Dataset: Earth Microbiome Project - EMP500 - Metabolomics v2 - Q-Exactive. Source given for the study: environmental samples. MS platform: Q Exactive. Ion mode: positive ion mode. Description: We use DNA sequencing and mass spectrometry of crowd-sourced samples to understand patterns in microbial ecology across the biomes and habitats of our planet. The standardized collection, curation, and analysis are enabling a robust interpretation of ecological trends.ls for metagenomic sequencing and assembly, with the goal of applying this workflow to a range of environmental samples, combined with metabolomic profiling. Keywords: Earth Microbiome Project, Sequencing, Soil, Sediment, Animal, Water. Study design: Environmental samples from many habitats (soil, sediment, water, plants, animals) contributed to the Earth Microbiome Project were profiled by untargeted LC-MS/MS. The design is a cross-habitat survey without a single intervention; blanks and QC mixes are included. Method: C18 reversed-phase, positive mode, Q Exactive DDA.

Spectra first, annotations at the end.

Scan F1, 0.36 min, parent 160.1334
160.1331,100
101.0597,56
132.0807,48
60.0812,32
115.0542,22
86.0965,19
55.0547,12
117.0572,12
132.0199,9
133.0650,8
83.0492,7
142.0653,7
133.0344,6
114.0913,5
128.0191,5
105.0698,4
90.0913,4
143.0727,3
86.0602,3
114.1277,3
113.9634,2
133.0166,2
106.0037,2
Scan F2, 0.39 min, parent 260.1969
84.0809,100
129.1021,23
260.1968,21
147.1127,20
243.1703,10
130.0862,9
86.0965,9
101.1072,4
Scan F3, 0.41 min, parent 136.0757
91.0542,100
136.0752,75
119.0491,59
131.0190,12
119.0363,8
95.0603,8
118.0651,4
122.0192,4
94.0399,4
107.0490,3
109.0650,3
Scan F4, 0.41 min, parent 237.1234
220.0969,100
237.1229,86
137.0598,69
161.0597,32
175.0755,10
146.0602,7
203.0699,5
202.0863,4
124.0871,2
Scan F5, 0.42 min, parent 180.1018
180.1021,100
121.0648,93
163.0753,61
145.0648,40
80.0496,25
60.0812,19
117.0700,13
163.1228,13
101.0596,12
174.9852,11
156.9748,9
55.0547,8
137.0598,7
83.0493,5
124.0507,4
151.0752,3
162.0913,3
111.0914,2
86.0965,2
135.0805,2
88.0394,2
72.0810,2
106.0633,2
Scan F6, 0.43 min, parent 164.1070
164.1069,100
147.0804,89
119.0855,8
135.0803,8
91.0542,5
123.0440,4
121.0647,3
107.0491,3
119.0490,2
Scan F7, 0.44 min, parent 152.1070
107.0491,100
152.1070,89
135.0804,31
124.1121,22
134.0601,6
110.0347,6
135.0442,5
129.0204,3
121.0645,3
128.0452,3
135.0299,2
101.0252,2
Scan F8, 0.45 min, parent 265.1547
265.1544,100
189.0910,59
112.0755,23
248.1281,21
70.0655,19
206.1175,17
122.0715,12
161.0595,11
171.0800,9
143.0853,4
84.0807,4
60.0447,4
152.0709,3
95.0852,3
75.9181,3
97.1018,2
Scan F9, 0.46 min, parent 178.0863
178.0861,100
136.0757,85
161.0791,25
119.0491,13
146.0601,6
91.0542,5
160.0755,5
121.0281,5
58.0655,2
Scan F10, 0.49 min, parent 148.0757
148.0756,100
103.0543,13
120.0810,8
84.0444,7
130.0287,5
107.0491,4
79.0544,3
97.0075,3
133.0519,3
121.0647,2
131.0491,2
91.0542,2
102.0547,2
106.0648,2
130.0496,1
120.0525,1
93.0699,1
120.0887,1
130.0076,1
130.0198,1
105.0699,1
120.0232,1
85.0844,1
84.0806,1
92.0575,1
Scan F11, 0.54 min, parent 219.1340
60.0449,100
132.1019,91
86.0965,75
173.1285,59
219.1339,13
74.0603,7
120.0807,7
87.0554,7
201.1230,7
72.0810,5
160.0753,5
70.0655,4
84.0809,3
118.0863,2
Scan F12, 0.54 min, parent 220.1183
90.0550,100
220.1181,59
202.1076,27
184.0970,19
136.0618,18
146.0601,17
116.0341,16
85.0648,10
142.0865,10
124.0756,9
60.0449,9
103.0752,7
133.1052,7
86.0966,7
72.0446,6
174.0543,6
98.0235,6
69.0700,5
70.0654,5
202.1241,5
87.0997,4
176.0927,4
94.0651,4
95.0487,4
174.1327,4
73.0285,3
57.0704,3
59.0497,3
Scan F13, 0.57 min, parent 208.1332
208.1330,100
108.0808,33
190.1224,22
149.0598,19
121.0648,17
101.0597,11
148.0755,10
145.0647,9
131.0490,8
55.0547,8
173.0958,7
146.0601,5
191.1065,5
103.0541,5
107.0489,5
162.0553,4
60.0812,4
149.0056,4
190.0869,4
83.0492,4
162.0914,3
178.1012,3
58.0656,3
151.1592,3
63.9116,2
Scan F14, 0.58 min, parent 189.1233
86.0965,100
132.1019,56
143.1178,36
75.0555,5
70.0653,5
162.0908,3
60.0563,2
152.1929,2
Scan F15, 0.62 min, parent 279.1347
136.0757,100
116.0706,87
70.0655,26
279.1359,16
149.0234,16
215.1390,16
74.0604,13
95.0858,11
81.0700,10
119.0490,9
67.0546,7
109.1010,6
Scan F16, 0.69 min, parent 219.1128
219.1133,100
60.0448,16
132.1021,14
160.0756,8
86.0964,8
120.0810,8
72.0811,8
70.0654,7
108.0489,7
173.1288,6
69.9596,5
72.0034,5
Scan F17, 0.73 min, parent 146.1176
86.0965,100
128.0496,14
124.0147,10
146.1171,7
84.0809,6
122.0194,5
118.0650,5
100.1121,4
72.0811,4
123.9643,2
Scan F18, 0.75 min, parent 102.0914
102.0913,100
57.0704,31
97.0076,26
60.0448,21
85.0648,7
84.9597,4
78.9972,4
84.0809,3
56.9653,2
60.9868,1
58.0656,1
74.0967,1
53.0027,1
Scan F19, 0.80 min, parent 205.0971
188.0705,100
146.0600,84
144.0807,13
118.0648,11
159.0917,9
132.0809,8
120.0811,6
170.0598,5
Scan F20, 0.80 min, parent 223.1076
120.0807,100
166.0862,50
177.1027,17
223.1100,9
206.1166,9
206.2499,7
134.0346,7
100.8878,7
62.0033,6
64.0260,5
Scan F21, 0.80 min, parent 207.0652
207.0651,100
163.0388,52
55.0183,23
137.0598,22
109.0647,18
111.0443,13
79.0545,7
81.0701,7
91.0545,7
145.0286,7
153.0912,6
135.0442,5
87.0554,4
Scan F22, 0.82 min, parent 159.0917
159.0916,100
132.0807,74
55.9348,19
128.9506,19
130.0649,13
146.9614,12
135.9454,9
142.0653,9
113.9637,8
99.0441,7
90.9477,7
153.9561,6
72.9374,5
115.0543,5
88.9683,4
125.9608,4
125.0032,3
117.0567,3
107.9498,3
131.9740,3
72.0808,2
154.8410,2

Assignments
F1 (160.1334): Ion formula C8H18NO2+; adduct and structure open. (p = 1.00).
Assigned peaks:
  55.0547 C4H7+
  60.0812 C3H10N+
  83.0492 C5H7O+ (C3H11NO lost)
  86.0602 C4H8NO+ (C4H10O lost)
  86.0965 C5H12N+ (C3H6O2 lost)
  90.0913 C4H12NO+ (C4H6O lost)
  101.0597 C5H9O2+ (C3H9N lost)
  114.0913 C6H12NO+ (C2H6O lost)
  114.1277 C7H16N+ (CH2O2 lost)
  160.1331 C8H18NO2+ (precursor)
F2 (260.1969): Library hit: H-Lys-Leu-OH; C12H25N3O3; [M+H]+; CC(C)CC(NC(=O)C(N)CCCCN)C(=O)O. Alternative with the same formula: Lysyl-Isoleucine (CCC(C)C(NC(=O)C(N)CCCCN)C(=O)O).
Assigned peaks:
  84.0809 C5H10N+
  86.0965 C5H12N+
  101.1072 C5H13N2+
  129.1021 C6H13N2O+
  130.0862 C6H12NO2+
  243.1703 C12H23N2O3+ (NH3 lost)
  260.1968 C12H26N3O3+ (precursor)
F3 (136.0757): Ion formula C8H10NO+; adduct and structure open.
Assigned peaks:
  91.0542 C7H7+ (CH3NO lost)
  118.0651 C8H8N+ (H2O lost)
  119.0491 C8H7O+ (NH3 lost)
  136.0752 C8H10NO+ (precursor)
F4 (237.1234): Ion formula C12H17N2O3+; adduct and structure open.
Assigned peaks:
  137.0598 C8H9O2+
  146.0602 C9H8NO+ (C3H9NO2 lost)
  161.0597 C10H9O2+ (C2H8N2O lost)
  175.0755 C11H11O2+ (CH6N2O lost)
  202.0863 C12H12NO2+ (H2O + NH3 lost)
  220.0969 C12H14NO3+ (NH3 lost)
  237.1229 C12H17N2O3+ (precursor)
F5 (180.1018): Ion formula C10H14NO2+; adduct and structure open. (p = 0.99).
Assigned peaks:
  55.0547 C4H7+
  60.0812 C3H10N+
  80.0496 C5H6N+
  83.0493 C5H7O+ (C5H7NO lost)
  101.0596 C5H9O2+ (C5H5N lost)
  117.0700 C9H9+ (CH5NO2 lost)
  121.0648 C8H9O+ (C2H5NO lost)
  137.0598 C8H9O2+ (C2H5N lost)
  145.0648 C10H9O+ (H2O + NH3 lost)
  163.0753 C10H11O2+ (NH3 lost)
  180.1021 C10H14NO2+ (precursor)
F6 (164.1070): Ion formula C10H14NO+; adduct and structure open. Likely class: Tetrahydroisoquinolines. May be an in-source fragment.
Assigned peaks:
  91.0542 C7H7+ (C3H7NO lost)
  119.0855 C9H11+ (CH3NO lost)
  135.0803 C9H11O+ (CH3N lost)
  147.0804 C10H11O+ (NH3 lost)
  164.1069 C10H14NO+ (precursor)
F7 (152.1070): C9H14NO+; most likely C9H13NO as [M+H]+. No structure assigned.
Assigned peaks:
  107.0491 C7H7O+ (C2H7N lost)
  124.1121 C8H14N+ (CO lost)
  135.0804 C9H11O+ (NH3 lost)
  152.1070 C9H14NO+ (precursor)
Ranked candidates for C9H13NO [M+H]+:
  0.21 4-(3-aminopropyl)phenol, NCCCc1ccc(O)cc1
  0.07 4-Hydroxyamphetamine, CC(N)Cc1ccc(O)cc1
  0.06 Gepefrine, CC(N)Cc1cccc(O)c1
  0.66 something else
F8 (265.1547): Ion formula C14H21N2O3+; adduct and structure open. (p = 0.97).
Assigned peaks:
  60.0447 C2H6NO+
  70.0655 C4H8N+
  84.0807 C5H10N+
  95.0852 C7H11+
  112.0755 C6H10NO+
  143.0853 C11H11+
  152.0709 C8H10NO2+
  161.0595 C10H9O2+
  171.0800 C12H11O+ (C2H10N2O2 lost)
  189.0910 C12H13O2+ (C2H8N2O lost)
  206.1175 C12H16NO2+ (C2H5NO lost)
  248.1281 C14H18NO3+ (NH3 lost)
  265.1544 C14H21N2O3+ (precursor)
Ranked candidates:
  0.20 CC(=O)NCCCC1NCCc2cc(O)c(O)cc21 as [M+H]+ (in silico)
  0.04 CC(=O)N1CCCC1c1ccc2c(c1)OCCO2 as [M+NH4]+
  0.76 something else
F9 (178.0863): Ion formula C10H12NO2+; adduct and structure open.
Assigned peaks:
  91.0542 C7H7+ (C3H5NO2 lost)
  119.0491 C8H7O+ (C2H5NO lost)
  121.0281 C7H5O2+ (C3H7N lost)
  136.0757 C8H10NO+ (C2H2O lost)
  146.0601 C9H8NO+ (CH4O lost)
  160.0755 C10H10NO+ (H2O lost)
  178.0861 C10H12NO2+ (precursor)
F10 (148.0757): Ion formula C9H10NO+; adduct and structure open.
Assigned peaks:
  79.0544 C6H7+ (C3H3NO lost)
  84.0444 C4H6NO+ (C5H4 lost)
  91.0542 C7H7+ (C2H3NO lost)
  93.0699 C7H9+ (C2HNO lost)
  103.0543 C8H7+ (CH3NO lost)
  105.0699 C8H9+ (HNCO lost)
  106.0648 C7H8N+ (C2H2O lost)
  107.0491 C7H7O+ (C2H3N lost)
  120.0810 C8H10N+ (CO lost)
  121.0647 C8H9O+ (HCN lost)
  131.0491 C9H7O+ (NH3 lost)
  133.0519 C8H7NO+•
  148.0756 C9H10NO+ (precursor)
F11 (219.1340): Putatively Serylleucine (C9H18N2O4, [M+H]+): CC(C)CC(NC(=O)C(N)CO)C(=O)O The isomer Ser-Ile (CCC(C)C(NC(=O)C(N)CO)C(=O)O) fits about as well.
Assigned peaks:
  60.0449 C2H6NO+
  70.0655 C4H8N+
  72.0810 C4H10N+
  74.0603 C3H8NO+
  84.0809 C5H10N+
  86.0965 C5H12N+
  87.0554 C3H7N2O+
  132.1019 C6H14NO2+ (C3H5NO2 lost)
  173.1285 C8H17N2O2+ (CH2O2 lost)
  201.1230 C9H17N2O3+ (H2O lost)
  219.1339 C9H19N2O4+ (precursor)
F12 (220.1183): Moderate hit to pantothenic acid, CC(C)(CO)C(O)C(=O)NCCC(=O)O; C9H17NO5 as [M+H]+. The formula is firmer than the structure.
Assigned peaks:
  57.0704 C4H9+
  59.0497 C3H7O+
  69.0700 C5H9+
  72.0446 C3H6NO+
  73.0285 C3H5O2+
  85.0648 C5H9O+
  86.0966 C5H12N+
  90.0550 C3H8NO2+
  95.0487 C6H7O+
  98.0235 C4H4NO2+
  103.0752 C5H11O2+
  116.0341 C4H6NO3+
  124.0756 C7H10NO+ (C2H8O4 lost)
  142.0865 C7H12NO2+ (C2H6O3 lost)
  184.0970 C9H14NO3+ (2 H2O lost)
  202.1076 C9H16NO4+ (H2O lost)
  220.1181 C9H18NO5+ (precursor)
F13 (208.1332): Ion formula C12H18NO2+; adduct and structure open. (p = 0.95).
Assigned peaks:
  55.0547 C4H7+
  58.0656 C3H8N+
  60.0812 C3H10N+
  83.0492 C5H7O+
  101.0597 C5H9O2+
  103.0541 C8H7+
  107.0489 C7H7O+
  108.0808 C7H10N+
  121.0648 C8H9O+ (C4H9NO lost)
  131.0490 C9H7O+ (C3H11NO lost)
  145.0647 C10H9O+ (C2H9NO lost)
  146.0601 C9H8NO+ (C3H10O lost)
  148.0755 C9H10NO+ (C3H8O lost)
  149.0598 C9H9O2+ (C3H9N lost)
  162.0914 C10H12NO+ (C2H6O lost)
  173.0958 C12H13O+ (H2O + NH3 lost)
  190.1224 C12H16NO+ (H2O lost)
  191.1065 C12H15O2+ (NH3 lost)
  208.1330 C12H18NO2+ (precursor)
F14 (189.1233): C8H17N2O3+; most likely C8H16N2O3 as [M+H]+. No structure assigned. (p = 0.98).
Assigned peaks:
  70.0653 C4H8N+
  75.0555 C2H7N2O+
  86.0965 C5H12N+
  132.1019 C6H14NO2+ (C2H3NO lost)
  143.1178 C7H15N2O+ (CH2O2 lost)
Ranked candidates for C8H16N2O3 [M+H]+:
  0.16 Gly-Ile, CCC(C)C(NC(=O)CN)C(=O)O
  0.12 Gly-Leu, CC(C)CC(NC(=O)CN)C(=O)O
  0.72 something else
F15 (279.1347): Level 3: C14H18N2O4 | [M+H]+ | tyrosyl-proline or isomer | NC(Cc1ccc(O)cc1)C(=O)N1CCCC1C(=O)O.
Assigned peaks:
  70.0655 C4H8N+
  116.0706 C5H10NO2+
  119.0490 C8H7O+
  136.0757 C8H10NO+
  149.0234 C8H5O3+
  279.1359 C14H19N2O4+ (precursor)
F16 (219.1128): C12H15N2O2+; most likely C12H14N2O2 as [M+H]+. No structure assigned. (p = 0.89).
Assigned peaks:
  60.0448 C2H6NO+
  70.0654 C4H8N+
  72.0811 C4H10N+
  120.0810 C8H10N+ (C4H5NO2 lost)
  160.0756 C10H10NO+ (C2H5NO lost)
  219.1133 C12H15N2O2+ (precursor)
F17 (146.1176): Ion formula C7H16NO2+; adduct and structure open.
Assigned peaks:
  84.0809 C5H10N+ (C2H6O2 lost)
  86.0965 C5H12N+ (C2H4O2 lost)
  100.1121 C6H14N+ (CH2O2 lost)
  146.1171 C7H16NO2+ (precursor)
F18 (102.0914): Ion formula C5H12NO+; adduct and structure open. (p = 1.00).
Assigned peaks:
  57.0704 C4H9+ (CH3NO lost)
  60.0448 C2H6NO+ (C3H6 lost)
  84.0809 C5H10N+ (H2O lost)
  85.0648 C5H9O+ (NH3 lost)
  102.0913 C5H12NO+ (precursor)
F19 (205.0971): Neutral formula C11H12N2O2 ([M+H]+); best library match Tryptophan, SMILES NC(Cc1c[nH]c2ccccc12)C(=O)O. Could also be O=C(O)CNCc1c[nH]c2ccccc12.
Assigned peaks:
  118.0648 C8H8N+ (C3H5NO2 lost)
  132.0809 C9H10N+ (C2H3NO2 lost)
  144.0807 C10H10N+ (CH3NO2 lost)
  146.0600 C9H8NO+ (C2H5NO lost)
  159.0917 C10H11N2+ (CH2O2 lost)
  170.0598 C11H8NO+ (H2O + NH3 lost)
  188.0705 C11H10NO2+ (NH3 lost)
F20 (223.1076): Glycyl-phenylalanine, NCC(=O)NC(Cc1ccccc1)C(=O)O or a close isomer (C11H14N2O3, [M+H]+).
Assigned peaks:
  62.0033 C4N+
  120.0807 C8H10N+
  166.0862 C9H12NO2+ (C2H3NO lost)
  177.1027 C10H13N2O+ (CH2O2 lost)
  223.1100 C11H15N2O3+ (precursor)
Ranked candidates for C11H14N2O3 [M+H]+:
  0.91 Glycyl-phenylalanine, NCC(=O)NC(Cc1ccccc1)C(=O)O
  0.09 something else
F21 (207.0652): Ion formula C11H11O4+; adduct and structure open.
Assigned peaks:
  55.0183 C3H3O+
  79.0545 C6H7+
  91.0545 C7H7+
  109.0647 C7H9O+ (C4H2O3 lost)
  111.0443 C6H7O2+ (C5H4O2 lost)
  135.0442 C8H7O2+ (C3H4O2 lost)
  137.0598 C8H9O2+ (C3H2O2 lost)
  145.0286 C9H5O2+ (C2H6O2 lost)
  163.0388 C9H7O3+ (C2H4O lost)
  207.0651 C11H11O4+ (precursor)
F22 (159.0917): Ion formula C10H11N2+; adduct and structure open.
Assigned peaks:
  115.0543 C9H7+ (CH4N2 lost)
  130.0649 C9H8N+ (CH3N lost)
  132.0807 C9H10N+ (HCN lost)
  142.0653 C10H8N+ (NH3 lost)
  159.0916 C10H11N2+ (precursor)
